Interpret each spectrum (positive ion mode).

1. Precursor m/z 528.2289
m/z 464.218 I 5, m/z 378.176 I 4 [C16H28NO9+], m/z 247.137 I 13, m/z 246.133 I 100 [C11H20NO5+], m/z 228.121 I 18, m/z 218.139 I 19 [C10H20NO4+], m/z 210.113 I 5 [C11H16NO3+], m/z 201.131 I 4, m/z 200.128 I 32 [C10H18NO3+], m/z 182.116 I 10, m/z 133.049 I 4 [C5H9O4+], m/z 131.057 I 5, m/z 115.039 I 11 [C5H7O3+], m/z 97.028 I 8 [C5H5O2+]
Assignment: Composition C21H38NO14+; not identified further. Eluted at 0.9 min.

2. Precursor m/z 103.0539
m/z 103.053 I 57 [C8H7+ precursor], m/z 95.048 I 13, m/z 79.044 I 7, m/z 78.043 I 22, m/z 77.038 I 100 [C6H5+], m/z 76.030 I 22 [C6H4+•]
Assignment: Composition C8H7+; not identified further. Eluted at 1.0 min.

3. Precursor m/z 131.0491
m/z 105.044 I 15, m/z 103.054 I 100 [C8H7+], m/z 95.050 I 9, m/z 77.038 I 39 [C6H5+], m/z 75.021 I 5
Assignment: Composition C9H7O+; not identified further. Eluted at 1.1 min.

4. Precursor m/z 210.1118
m/z 195.984 I 16, m/z 185.170 I 11, m/z 165.104 I 11, m/z 158.971 I 11, m/z 154.075 I 11, m/z 142.950 I 13, m/z 121.065 I 100 [C8H9O+], m/z 120.082 I 22, m/z 114.051 I 18, m/z 103.054 I 41 [C8H7+], m/z 93.071 I 14 [C7H9+], m/z 87.047 I 11, m/z 84.959 I 37, m/z 84.081 I 16 [C5H10N+]
Assignment: Composition C11H16NO3+; not identified further. Eluted at 1.1 min.

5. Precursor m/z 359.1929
m/z 190.090 I 6, m/z 189.087 I 100 [C7H13N2O4+], m/z 183.147 I 5, m/z 171.076 I 4 [C7H11N2O3+], m/z 143.116 I 19, m/z 129.107 I 4, m/z 86.096 I 41 [C5H12N+], m/z 86.060 I 51 [C4H8NO+], m/z 84.080 I 10 [C5H10N+], m/z 84.044 I 7 [C4H6NO+]
Assignment: Ion C15H27N4O6+, likely [M+H]+ of C15H26N4O6; structure open. Likely class: Carboxylic acids and derivatives. Eluted at 1.2 min.
Chance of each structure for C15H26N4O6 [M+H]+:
CC(C)CC(NC(=O)CN)C(=O)N1CC(O)CC1C(=O)NCC(=O)O (in silico) 10%
CCC(C)C(NC(=O)CN)C(=O)N1CC(O)CC1C(=O)NCC(=O)O (in silico) 4%
not listed 86%

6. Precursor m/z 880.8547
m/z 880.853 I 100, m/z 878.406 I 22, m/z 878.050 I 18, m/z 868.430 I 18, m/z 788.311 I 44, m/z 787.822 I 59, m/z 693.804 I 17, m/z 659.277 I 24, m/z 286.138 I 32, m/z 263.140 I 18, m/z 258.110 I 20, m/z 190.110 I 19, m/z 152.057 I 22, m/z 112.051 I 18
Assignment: No confident match or formula. Eluted at 2.3 min.

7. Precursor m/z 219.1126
m/z 193.070 I 5, m/z 146.095 I 21, m/z 145.066 I 5 [C10H9O+], m/z 136.046 I 5, m/z 135.065 I 5, m/z 132.080 I 5 [C9H10N+], m/z 130.097 I 5, m/z 128.059 I 9, m/z 121.083 I 5, m/z 120.081 I 100 [C8H10N+], m/z 113.035 I 6 [C4H5N2O2+], m/z 103.053 I 22 [C8H7+], m/z 98.060 I 5 [C5H8NO+], m/z 91.054 I 8 [C7H7+]
Assignment: Ion C12H15N2O2+, likely [M+H]+ of C12H14N2O2; structure open. Eluted at 2.6 min.
Chance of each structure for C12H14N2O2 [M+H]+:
Cyclo(L-Phe-Ala), CC1NC(=O)C(Cc2ccccc2)NC1=O 45%
not listed 55%

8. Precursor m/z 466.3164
m/z 413.287 I 28, m/z 412.285 I 100 [C26H38NO3+], m/z 338.256 I 27, m/z 337.253 I 72 [C24H33O+], m/z 319.243 I 47 [C24H31+], m/z 227.179 I 28 [C17H23+], m/z 227.143 I 27 [C16H19O+], m/z 213.164 I 33 [C16H21+], m/z 209.133 I 35 [C16H17+], m/z 199.148 I 25 [C15H19+], m/z 183.118 I 14 [C14H15+], m/z 159.118 I 15 [C12H15+], m/z 158.082 I 20 [C7H12NO3+ from *C(C)CCC(=O)NCC(=O)O], m/z 76.038 I 23
Assignment: Neutral formula C26H43NO6 ([M+H]+); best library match glycocholic acid, SMILES CC(CCC(=O)NCC(=O)O)C1CCC2C3C(O)CC4CC(O)CCC4(C)C3CC(O)C12C. Eluted at 4.2 min.

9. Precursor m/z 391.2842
m/z 356.267 I 27, m/z 355.263 I 100 [C24H35O2+], m/z 337.250 I 9, m/z 245.153 I 9 [C16H21O2+], m/z 213.164 I 35 [C16H21+], m/z 199.148 I 13 [C15H19+], m/z 161.132 I 12 [C12H17+], m/z 159.117 I 11 [C12H15+], m/z 147.116 I 13 [C11H15+], m/z 145.101 I 13 [C11H13+], m/z 133.101 I 12 [C10H13+], m/z 119.086 I 10 [C9H11+], m/z 107.085 I 9 [C8H11+], m/z 105.070 I 11 [C8H9+]
Assignment: [M+H-H2O]+ of cholic acid (C24H40O5); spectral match. CC(CCC(=O)O)C1CCC2C3C(O)CC4CC(O)CCC4(C)C3CC(O)C12C. (Lipids and lipid-like molecules > Steroids and steroid derivatives). Eluted at 4.9 min.

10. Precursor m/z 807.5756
m/z 434.296 I 6, m/z 433.291 I 12, m/z 417.289 I 4, m/z 416.285 I 27, m/z 415.281 I 100 [C24H40NaO4+]
Assignment: Composition C48H80NaO8+; not identified further. Likely class: Steroids and steroid derivatives. Eluted at 5.9 min.

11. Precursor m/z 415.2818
m/z 415.281 I 100 [C24H40NaO4+ precursor], m/z 395.229 I 3, m/z 358.286 I 3, m/z 357.277 I 17, m/z 339.270 I 3, m/z 248.174 I 3, m/z 247.170 I 4 [C16H23O2+], m/z 215.179 I 3 [C16H23+], m/z 203.185 I 2, m/z 147.116 I 4 [C11H15+], m/z 135.116 I 7 [C10H15+], m/z 119.087 I 3, m/z 109.100 I 3 [C8H13+], m/z 101.063 I 2
Assignment: Composition C24H40NaO4+; not identified further. Eluted at 5.9 min.

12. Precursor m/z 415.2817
m/z 415.281 I 100 [C24H40NaO4+ precursor], m/z 413.235 I 2, m/z 395.224 I 3, m/z 358.285 I 4, m/z 357.278 I 15, m/z 221.156 I 3, m/z 215.178 I 3, m/z 175.151 I 3, m/z 161.131 I 3, m/z 147.117 I 3 [C11H15+], m/z 135.117 I 2 [C10H15+], m/z 109.101 I 3 [C8H13+], m/z 107.087 I 3, m/z 95.084 I 2
Assignment: Composition C24H40NaO4+; not identified further. Eluted at 5.9 min.

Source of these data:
Acquired on: maXis
This injection: time: 72 h anaerobic incubation; strain: Lactobacillus vaginalis EX336960VC05; method: polar C18 reverse phase, positive ESI, maXis Q-ToF; extract: methanol; medium: fecal culture medium with bile salts; run type: medium control
Study: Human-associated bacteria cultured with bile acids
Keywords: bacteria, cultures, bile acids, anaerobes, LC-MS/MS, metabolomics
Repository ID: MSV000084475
